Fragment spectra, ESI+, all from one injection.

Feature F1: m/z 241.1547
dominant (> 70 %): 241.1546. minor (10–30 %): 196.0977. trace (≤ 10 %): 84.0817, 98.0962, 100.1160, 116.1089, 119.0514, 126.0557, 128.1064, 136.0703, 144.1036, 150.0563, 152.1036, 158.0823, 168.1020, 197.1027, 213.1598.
Composition C12H21N2O3+; not identified further. (p = 0.95). It comes off at 0.3 min.
Assigned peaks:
- 84.0817 C5H10N+
- 98.0962 C6H12N+
- 128.1064 C7H14NO+
- 158.0823 C7H12NO3+ loss of C5H9N
- 168.1020 C9H14NO2+ loss of C3H7NO
- 196.0977 C10H14NO3+ loss of C2H7N
- 213.1598 C11H21N2O2+ loss of CO
- 241.1546 precursor

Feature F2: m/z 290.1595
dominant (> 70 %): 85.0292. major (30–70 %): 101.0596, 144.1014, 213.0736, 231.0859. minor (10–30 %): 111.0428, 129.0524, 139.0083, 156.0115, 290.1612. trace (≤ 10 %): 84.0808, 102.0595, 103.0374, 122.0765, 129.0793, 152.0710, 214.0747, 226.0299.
CAR 6:1;O2, C13H23NO6, [M+H]+; acylcarnitine by its class-specific fragments. It comes off at 0.6 min.
Assigned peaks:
- 84.0808 C5H10N+
- 85.0292 C4H5O2+
- 101.0596 C5H9O2+
- 144.1014 C7H14NO2+
- 152.0710 C8H10NO2+
- 231.0859 C10H15O6+ loss of C3H9N
- 290.1612 precursor

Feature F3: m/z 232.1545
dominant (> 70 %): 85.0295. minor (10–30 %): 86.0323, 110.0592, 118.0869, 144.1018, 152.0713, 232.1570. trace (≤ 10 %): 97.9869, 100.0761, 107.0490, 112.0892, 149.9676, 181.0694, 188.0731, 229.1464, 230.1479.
Composition C11H22NO4+; not identified further. (p = 1.00). It comes off at 0.6 min.
Assigned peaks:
- 85.0295 C4H5O2+
- 100.0761 C5H10NO+
- 107.0490 C7H7O+
- 110.0592 C6H8NO+
- 118.0869 C5H12NO2+
- 144.1018 C7H14NO2+ loss of C4H8O2
- 152.0713 C8H10NO2+ loss of C3H12O2
- 232.1570 precursor

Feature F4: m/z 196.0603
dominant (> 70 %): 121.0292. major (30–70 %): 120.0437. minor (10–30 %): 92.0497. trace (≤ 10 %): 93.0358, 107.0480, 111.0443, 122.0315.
Ion C9H10NO4+, likely [M+H]+ of C9H9NO4; structure open. Class: Benzene and substituted derivatives. (p = 0.99). It comes off at 0.7 min.
Chance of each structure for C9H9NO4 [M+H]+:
- Salicyluric acid, O=C(O)CNC(=O)c1ccccc1O (0.09)
- 4-Hydroxyhippuric acid, O=C(O)CNC(=O)c1ccc(O)cc1 (0.05)
- m-Hydroxyhippuric acid, O=C(O)CNC(=O)c1cccc(O)c1 (0.04)
- other (0.82)
Assigned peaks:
- 92.0497 C6H6N+
- 107.0480 C7H7O+ loss of C2H3NO3
- 111.0443 C6H7O2+ loss of C3H3NO2
- 120.0437 C7H6NO+ loss of C2H4O3
- 121.0292 C7H5O2+ loss of C2H5NO2

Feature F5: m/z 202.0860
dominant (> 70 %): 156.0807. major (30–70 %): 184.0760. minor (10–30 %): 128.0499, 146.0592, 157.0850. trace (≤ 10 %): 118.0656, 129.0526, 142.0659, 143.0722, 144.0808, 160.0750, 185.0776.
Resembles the [M+H]+ spectrum of 1-Methylindole-3-carboxylic acid (Cn1cc(C(=O)O)c2ccccc21, m/z 176.0706); the precursor differs by +C2H2. (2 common, 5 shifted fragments) Likely C12H11NO2, observed as [M+H]+. The formula is firmer than the structure. It comes off at 0.9 min.
Assigned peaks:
- 128.0499 C9H6N+ loss of C3H6O2
- 142.0659 C10H8N+ loss of C2H4O2
- 156.0807 C11H10N+ loss of CH2O2
- 184.0760 C12H10NO+ loss of H2O

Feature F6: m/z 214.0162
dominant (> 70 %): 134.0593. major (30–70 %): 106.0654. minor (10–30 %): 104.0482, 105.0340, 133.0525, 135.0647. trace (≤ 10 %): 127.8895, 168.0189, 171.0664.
Ion C8H8NO4S+, likely [M+H]+ of C8H7NO4S; structure open. (p = 0.96). It comes off at 1.1 min.
Chance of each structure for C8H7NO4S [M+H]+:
- Indoxyl sulfate, O=S(=O)(O)Oc1c[nH]c2ccccc12 (0.30)
- 3-hydroxyindole-1-sulfonic acid, O=S(=O)(O)n1cc(O)c2ccccc21 (0.05)
- other (0.65)
Assigned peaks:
- 105.0340 C7H5O+
- 106.0654 C7H8N+
- 133.0525 C8H7NO+•
- 134.0593 C8H8NO+ loss of SO3

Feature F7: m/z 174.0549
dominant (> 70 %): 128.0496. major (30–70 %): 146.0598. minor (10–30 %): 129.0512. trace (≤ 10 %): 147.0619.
Composition C10H8NO2+; not identified further. Class: Indoles and derivatives. (p = 1.00). It comes off at 1.2 min.
Chance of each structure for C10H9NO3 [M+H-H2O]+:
- (2-oxo-2,3-dihydro-1H-indol-3-yl)acetic acid, O=C(O)CC1C(O)=Nc2ccccc21 (0.30)
- other (0.70)
Assigned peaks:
- 128.0496 C9H6N+ loss of CH2O2
- 146.0598 C9H8NO+ loss of CO

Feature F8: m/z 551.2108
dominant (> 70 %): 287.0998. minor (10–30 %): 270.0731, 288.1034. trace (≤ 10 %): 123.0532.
Composition C26H32N4NaO8+; not identified further. Class: Carboxylic acids and derivatives. (p = 0.99). It comes off at 1.6 min.

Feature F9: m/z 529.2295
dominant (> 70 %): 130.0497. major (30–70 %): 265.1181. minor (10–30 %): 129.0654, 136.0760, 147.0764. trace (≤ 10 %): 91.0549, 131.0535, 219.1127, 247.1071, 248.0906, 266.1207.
Composition C26H33N4O8+; not identified further. Class: Carboxylic acids and derivatives. (p = 1.00). It comes off at 1.6 min.
Chance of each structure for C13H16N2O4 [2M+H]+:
- Phenylacetylglutamine, NC(=O)CCC(NC(=O)Cc1ccccc1)C(=O)O (0.30)
- other (0.70)
Assigned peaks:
- 129.0654 C5H9N2O2+
- 130.0497 C5H8NO3+
- 136.0760 C8H10NO+
- 147.0764 C5H11N2O3+
- 247.1071 C13H15N2O3+
- 248.0906 C13H14NO4+
- 265.1181 C13H17N2O4+

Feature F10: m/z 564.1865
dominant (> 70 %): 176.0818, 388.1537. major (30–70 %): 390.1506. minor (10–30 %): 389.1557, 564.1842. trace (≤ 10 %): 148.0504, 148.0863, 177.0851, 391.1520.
Ion C25H31ClN5O8+, likely [M+H]+ of C25H30ClN5O8; structure open. Class: Diazinanes. (p = 0.98). It comes off at 2.4 min.
Chance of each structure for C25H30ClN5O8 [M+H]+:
- O=C(O)C1OC(Oc2ccc(N3CCN(CCCn4nc5ccccn5c4=O)CC3)cc2Cl)C(O)C(O)C1O (in silico) (0.21)
- other (0.79)
Assigned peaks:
- 148.0504 C7H6N3O+
- 176.0818 C9H10N3O+
- 388.1537 C19H23ClN5O2+
- 564.1842 precursor

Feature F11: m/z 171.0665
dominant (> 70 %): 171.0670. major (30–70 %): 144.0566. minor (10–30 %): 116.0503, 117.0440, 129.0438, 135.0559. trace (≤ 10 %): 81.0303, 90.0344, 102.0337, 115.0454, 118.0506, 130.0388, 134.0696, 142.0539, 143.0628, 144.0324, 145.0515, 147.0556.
Ion C9H7N4+, likely [M+H]+ of C9H6N4; structure open. (p = 0.91). It comes off at 2.4 min.
Chance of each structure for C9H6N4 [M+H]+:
- 1H-imidazo[4,5-b]quinoxaline, c1ccc2nc3[nH]cnc3nc2c1 (0.10)
- [1,2,4]triazolo[3,4-a]phthalazine, c1ccc2c(c1)cnn1cnnc21 (0.06)
- 5H-[1,2,4]triazino[5,6-b]indole, c1ccc2c(c1)[nH]c1ncnnc12 (0.04)
- other (0.80)
Assigned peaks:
- 90.0344 C6H4N+ loss of C3H3N3
- 102.0337 C7H4N+ loss of C2H3N3
- 116.0503 C8H6N+ loss of CHN3
- 117.0440 C7H5N2+ loss of C2H2N2
- 129.0438 C8H5N2+ loss of CH2N2
- 130.0388 C7H4N3+ loss of C2H3N
- 144.0566 C8H6N3+ loss of HCN
- 145.0515 C7H5N4+ loss of C2H2
- 171.0670 precursor

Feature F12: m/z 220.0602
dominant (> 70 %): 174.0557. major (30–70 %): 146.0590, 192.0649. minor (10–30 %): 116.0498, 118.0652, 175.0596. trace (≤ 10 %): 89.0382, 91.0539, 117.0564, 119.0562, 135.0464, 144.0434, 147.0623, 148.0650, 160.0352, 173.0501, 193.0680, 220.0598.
Ion C11H10NO4+, likely [M+H]+ of C11H9NO4; structure open. (p = 0.98). It comes off at 2.6 min.
Chance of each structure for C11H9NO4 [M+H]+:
- 4-hydroxy-8-methoxyquinoline-2-carboxylic acid, COc1cccc2c(O)cc(C(=O)O)nc12 (0.40)
- 2-(8-hydroxy-4-oxo-1H-quinolin-2-yl)acetic acid, O=C(O)Cc1cc(=O)c2cccc(O)c2[nH]1 (0.04)
- other (0.56)
Assigned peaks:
- 89.0382 C7H5+
- 91.0539 C7H7+
- 116.0498 C8H6N+
- 118.0652 C8H8N+
- 144.0434 C9H6NO+ loss of C2H4O3
- 146.0590 C9H8NO+ loss of C2H2O3
- 174.0557 C10H8NO2+ loss of CH2O2
- 192.0649 C10H10NO3+ loss of CO
- 220.0598 precursor

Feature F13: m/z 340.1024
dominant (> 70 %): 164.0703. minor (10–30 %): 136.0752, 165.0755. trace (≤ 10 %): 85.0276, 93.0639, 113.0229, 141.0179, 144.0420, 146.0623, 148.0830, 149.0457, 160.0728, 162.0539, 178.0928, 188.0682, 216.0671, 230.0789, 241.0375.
Ion C15H18NO8+, likely [M+H]+ of C15H17NO8; structure open. Class: Organooxygen compounds. (p = 0.95). It comes off at 2.6 min.
Assigned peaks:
- 85.0276 C4H5O2+
- 113.0229 C5H5O3+
- 136.0752 C8H10NO+
- 141.0179 C6H5O4+
- 162.0539 C9H8NO2+
- 164.0703 C9H10NO2+
- 216.0671 C12H10NO3+

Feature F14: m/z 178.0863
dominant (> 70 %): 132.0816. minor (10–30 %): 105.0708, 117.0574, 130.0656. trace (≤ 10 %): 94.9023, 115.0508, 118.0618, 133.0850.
Ion C10H12NO2+, likely [M+H]+ of C10H11NO2; structure open. (p = 0.98). It comes off at 2.6 min.
Chance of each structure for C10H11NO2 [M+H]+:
- 1,2,3,4-tetrahydroquinoline-2-carboxylic acid, O=C(O)C1CCc2ccccc2N1 (0.44)
- 1,2,3,4-tetrahydroquinolin-2-yl formate, O=COC1CCc2ccccc2N1 (0.04)
- other (0.52)
Assigned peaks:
- 105.0708 C8H9+ loss of C2H3NO2
- 117.0574 C8H7N+•
- 130.0656 C9H8N+ loss of CH4O2
- 132.0816 C9H10N+ loss of CH2O2

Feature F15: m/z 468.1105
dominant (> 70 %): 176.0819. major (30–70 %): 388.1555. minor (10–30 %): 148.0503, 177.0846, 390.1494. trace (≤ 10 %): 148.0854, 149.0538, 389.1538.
Ion C19H23ClN5O5S+, likely [M+H]+ of C19H22ClN5O5S; structure open. Class: Diazinanes. (p = 0.97). It comes off at 2.8 min.
Chance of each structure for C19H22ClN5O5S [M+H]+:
- O=c1n(CCCN2CCN(c3ccc(OS(=O)(=O)O)c(Cl)c3)CC2)nc2ccccn12 (in silico) (0.14)
- O=c1n(CCCN2CCN(c3ccc(Cl)c(OS(=O)(=O)O)c3)CC2)nc2ccccn12 (in silico) (0.08)
- other (0.78)
Assigned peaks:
- 148.0503 C7H6N3O+
- 176.0819 C9H10N3O+
- 388.1555 C19H23ClN5O2+ loss of SO3

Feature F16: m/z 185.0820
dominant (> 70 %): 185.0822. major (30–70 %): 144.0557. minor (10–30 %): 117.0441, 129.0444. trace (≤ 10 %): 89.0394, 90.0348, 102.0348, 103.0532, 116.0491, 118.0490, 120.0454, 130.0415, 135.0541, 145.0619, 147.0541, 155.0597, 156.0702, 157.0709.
Composition C10H9N4+; not identified further. Class: Diazanaphthalenes. (p = 0.97). It comes off at 3.1 min.
Assigned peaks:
- 89.0394 C7H5+ loss of C3H4N4
- 90.0348 C6H4N+ loss of C4H5N3
- 102.0348 C7H4N+ loss of C3H5N3
- 103.0532 C8H7+ loss of C2H2N4
- 116.0491 C8H6N+ loss of C2H3N3
- 117.0441 C7H5N2+ loss of C3H4N2
- 129.0444 C8H5N2+ loss of C2H4N2
- 144.0557 C8H6N3+ loss of C2H3N
- 185.0822 precursor

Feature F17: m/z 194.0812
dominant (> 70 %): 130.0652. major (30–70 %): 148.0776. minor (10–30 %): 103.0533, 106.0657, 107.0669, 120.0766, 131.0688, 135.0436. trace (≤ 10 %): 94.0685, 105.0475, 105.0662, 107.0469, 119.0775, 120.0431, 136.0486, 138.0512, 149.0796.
Composition C10H12NO3+; not identified further. Another ion of the same compound would help confirm this. (p = 0.96). It comes off at 3.2 min.
Assigned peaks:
- 103.0533 C8H7+ loss of C2H5NO3
- 106.0657 C7H8N+ loss of C3H4O3
- 130.0652 C9H8N+ loss of CH2O2 + H2O
- 135.0436 C8H7O2+ loss of C2H5NO

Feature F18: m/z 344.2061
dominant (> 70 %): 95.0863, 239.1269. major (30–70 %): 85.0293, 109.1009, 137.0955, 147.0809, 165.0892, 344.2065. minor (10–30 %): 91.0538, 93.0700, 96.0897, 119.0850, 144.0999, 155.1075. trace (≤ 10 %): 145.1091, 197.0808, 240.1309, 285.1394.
Composition C17H30NO6+; not identified further. Class: Fatty Acyls. (p = 1.00). It comes off at 3.2 min.
Assigned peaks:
- 85.0293 C4H5O2+
- 91.0538 C7H7+
- 93.0700 C7H9+
- 95.0863 C7H11+
- 109.1009 C8H13+
- 119.0850 C9H11+
- 137.0955 C9H13O+
- 147.0809 C10H11O+
- 155.1075 C9H15O2+
- 197.0808 C10H13O4+
- 239.1269 C13H19O4+
- 344.2065 precursor

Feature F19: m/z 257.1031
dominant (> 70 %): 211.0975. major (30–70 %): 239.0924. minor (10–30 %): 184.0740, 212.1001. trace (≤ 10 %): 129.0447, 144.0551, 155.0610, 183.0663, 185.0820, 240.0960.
Ion C13H13N4O2+, likely [M+H]+ of C13H12N4O2; structure open. (p = 0.93). It comes off at 3.3 min.
Assigned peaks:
- 129.0447 C8H5N2+
- 144.0551 C8H6N3+
- 183.0663 C10H7N4+ loss of C3H6O2
- 184.0740 C10H8N4+•
- 211.0975 C12H11N4+ loss of CH2O2
- 239.0924 C13H11N4O+ loss of H2O

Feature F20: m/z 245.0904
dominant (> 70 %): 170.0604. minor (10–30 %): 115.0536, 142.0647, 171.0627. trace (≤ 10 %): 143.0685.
Ion C13H13N2O3+, likely [M+H]+ of C13H12N2O3; structure open. Class: Carboxylic acids and derivatives. (p = 1.00). It comes off at 3.3 min.
Chance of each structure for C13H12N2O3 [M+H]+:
- Indolyl-3-acryloylglycine, O=C(O)CNC(=O)C=Cc1c[nH]c2ccccc12 (0.30)
- 2-[3-(1H-indol-2-yl)prop-2-enoylamino]acetic acid, O=C(O)CNC(=O)C=Cc1cc2ccccc2[nH]1 (0.18)
- other (0.52)
Assigned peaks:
- 115.0536 C9H7+
- 142.0647 C10H8N+
- 170.0604 C11H8NO+ loss of C2H5NO2

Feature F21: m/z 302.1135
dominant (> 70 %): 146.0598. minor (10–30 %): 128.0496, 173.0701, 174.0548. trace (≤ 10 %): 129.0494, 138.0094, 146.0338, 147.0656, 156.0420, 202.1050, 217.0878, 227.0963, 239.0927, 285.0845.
Ion C15H16N3O4+, likely [M+H]+ of C15H15N3O4; structure open. (p = 0.94). It comes off at 3.4 min.
Chance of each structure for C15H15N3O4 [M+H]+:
- 5-amino-5-oxo-2-(quinoline-2-carbonylamino)pentanoic acid, NC(=O)CCC(NC(=O)c1ccc2ccccc2n1)C(=O)O (in silico) (0.19)
- other (0.81)
Assigned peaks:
- 128.0496 C9H6N+
- 146.0338 C7H4N3O+
- 146.0598 C9H8NO+
- 173.0701 C10H9N2O+
- 174.0548 C10H8NO2+

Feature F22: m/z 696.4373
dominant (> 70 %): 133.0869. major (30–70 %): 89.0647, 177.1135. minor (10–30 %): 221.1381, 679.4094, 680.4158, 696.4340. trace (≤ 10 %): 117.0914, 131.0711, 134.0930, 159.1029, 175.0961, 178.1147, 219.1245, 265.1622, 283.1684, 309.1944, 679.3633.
Composition C30H66NO16+; not identified further. Class: Organooxygen compounds. (p = 0.99). It comes off at 3.5 min.
Assigned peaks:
- 117.0914 C6H13O2+
- 131.0711 C6H11O3+
- 133.0869 C6H13O3+
- 175.0961 C8H15O4+
- 177.1135 C11H15NO+•
- 221.1381 C10H21O5+
- 283.1684 C19H23O2+
- 679.4094 C30H63O16+ loss of NH3
- 696.4340 precursor

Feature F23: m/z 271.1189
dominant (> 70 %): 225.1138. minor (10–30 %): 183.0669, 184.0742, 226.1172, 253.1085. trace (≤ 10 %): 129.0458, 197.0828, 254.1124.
Ion C14H15N4O2+, likely [M+H]+ of C14H14N4O2; structure open. Class: Diazanaphthalenes. (p = 0.99). It comes off at 3.6 min.
Assigned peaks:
- 129.0458 C8H5N2+
- 183.0669 C10H7N4+ loss of C4H8O2
- 184.0742 C10H8N4+•
- 197.0828 C11H9N4+ loss of C3H6O2
- 225.1138 C13H13N4+ loss of CH2O2
- 253.1085 C14H13N4O+ loss of H2O

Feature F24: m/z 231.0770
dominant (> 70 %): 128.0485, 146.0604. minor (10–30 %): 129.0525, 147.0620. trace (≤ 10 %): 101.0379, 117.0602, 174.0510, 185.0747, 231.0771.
Ion C12H11N2O3+, likely [M+H]+ of C12H10N2O3; structure open. Class: Carboxylic acids and derivatives. (p = 0.99). It comes off at 3.7 min.
Chance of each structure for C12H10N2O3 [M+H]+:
- 2-(quinoline-2-carbonylamino)acetic acid, O=C(O)CNC(=O)c1ccc2ccccc2n1 (0.48)
- 2-(isoquinoline-1-carbonylamino)acetic acid, O=C(O)CNC(=O)c1nccc2ccccc12 (in silico) (0.04)
- other (0.48)
Assigned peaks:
- 128.0485 C9H6N+
- 146.0604 C9H8NO+ loss of C3H3NO2
- 231.0771 precursor

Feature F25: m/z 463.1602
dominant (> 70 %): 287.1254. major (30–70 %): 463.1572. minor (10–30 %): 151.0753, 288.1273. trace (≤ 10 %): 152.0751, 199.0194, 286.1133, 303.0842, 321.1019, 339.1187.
Ion C21H28NaO10+, likely [M+Na]+ of C21H28O10; structure open. (p = 0.94). It comes off at 3.7 min.
Chance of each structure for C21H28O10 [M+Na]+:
- gamma-CEHC glucuronide, Cc1c(OC2OC(C(=O)O)C(O)C(O)C2O)cc2c(c1C)OC(C)(CCC(=O)O)CC2 (0.44)
- other (0.56)
Assigned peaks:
- 151.0753 C9H11O2+
- 287.1254 C15H20NaO4+
- 339.1187 C18H20NaO5+
- 463.1572 precursor

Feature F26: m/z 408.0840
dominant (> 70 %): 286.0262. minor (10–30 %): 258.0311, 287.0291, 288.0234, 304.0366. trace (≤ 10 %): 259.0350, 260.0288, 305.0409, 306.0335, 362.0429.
Ion C19H19ClNO7+, likely [M+H]+ of C19H18ClNO7; structure open. Class: Benzene and substituted derivatives. (p = 0.97). It comes off at 3.8 min.
Chance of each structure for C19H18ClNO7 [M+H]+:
- CCOC(=O)c1c(COCC(=O)O)nc(C)c(C(=O)O)c1-c1ccccc1Cl (0.49)
- CCOC(=O)c1c(C)nc(CO)c(C(=O)OCC(=O)O)c1-c1ccccc1Cl (in silico) (0.03)
- other (0.48)
Assigned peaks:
- 258.0311 C14H9ClNO2+
- 286.0262 C15H9ClNO3+
- 304.0366 C15H11ClNO4+
- 306.0335 C18H9ClNO2+

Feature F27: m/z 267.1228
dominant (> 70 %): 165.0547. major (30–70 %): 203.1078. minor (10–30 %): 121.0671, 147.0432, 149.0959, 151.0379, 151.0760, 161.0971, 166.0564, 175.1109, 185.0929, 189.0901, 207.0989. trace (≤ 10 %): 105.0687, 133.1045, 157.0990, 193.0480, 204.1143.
Composition C14H19O5+; not identified further. (p = 0.98). It comes off at 3.9 min.
Assigned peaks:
- 105.0687 C8H9+
- 147.0432 C9H7O2+
- 149.0959 C10H13O+
- 151.0379 C8H7O3+
- 151.0760 C9H11O2+
- 161.0971 C11H13O+
- 165.0547 C9H9O3+
- 175.1109 C12H15O+ loss of C2H4O4
- 189.0901 C12H13O2+ loss of C2H6O3
- 203.1078 C13H15O2+ loss of CH2O2 + H2O

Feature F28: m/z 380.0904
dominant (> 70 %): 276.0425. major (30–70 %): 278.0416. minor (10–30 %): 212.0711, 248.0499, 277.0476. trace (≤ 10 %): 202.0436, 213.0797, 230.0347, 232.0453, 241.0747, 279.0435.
Ion C18H19ClNO6+, likely [M+H]+ of C18H18ClNO6; structure open. Class: Benzene and substituted derivatives. (p = 0.97). It comes off at 4.2 min.
Chance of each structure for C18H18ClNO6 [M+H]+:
- CCOC(=O)c1c(COCC(=O)O)nc(C)c(O)c1-c1ccccc1Cl (in silico) (0.15)
- other (0.85)
Assigned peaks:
- 212.0711 C13H10NO2+
- 276.0425 C14H11ClNO3+
- 278.0416 C10H13ClNO6+

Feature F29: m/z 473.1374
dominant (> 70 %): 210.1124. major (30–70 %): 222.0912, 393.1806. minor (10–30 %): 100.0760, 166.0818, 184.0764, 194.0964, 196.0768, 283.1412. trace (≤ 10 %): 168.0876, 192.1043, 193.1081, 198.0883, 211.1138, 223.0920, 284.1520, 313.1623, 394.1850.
Ion C23H25N2O7S+, likely [M+H]+ of C23H24N2O7S; structure open. Class: Indoles and derivatives. (p = 0.97). It comes off at 4.3 min.
Chance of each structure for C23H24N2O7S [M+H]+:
- O=S(=O)(O)Oc1ccccc1OCCNCC(O)COc1cccc2[nH]c3ccccc3c12 (0.26)
- O=S(=O)(O)OC(CNCCOc1ccccc1O)COc1cccc2[nH]c3ccccc3c12 (in silico) (0.07)
- other (0.67)
Assigned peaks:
- 100.0760 C5H10NO+
- 166.0818 C10H14S+•
- 184.0764 C12H10NO+
- 193.1081 C8H17O5+
- 194.0964 C14H12N+
- 196.0768 C13H10NO+
- 210.1124 C11H16NO3+
- 222.0912 C15H12NO+
- 313.1623 C20H25OS+
- 393.1806 C23H25N2O4+ loss of SO3

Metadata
Species: Homo sapiens
Acquired on: maXis
Study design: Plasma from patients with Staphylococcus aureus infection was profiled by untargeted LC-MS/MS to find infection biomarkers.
Material: plasma
Study: S aureus infection biomarkers
Repository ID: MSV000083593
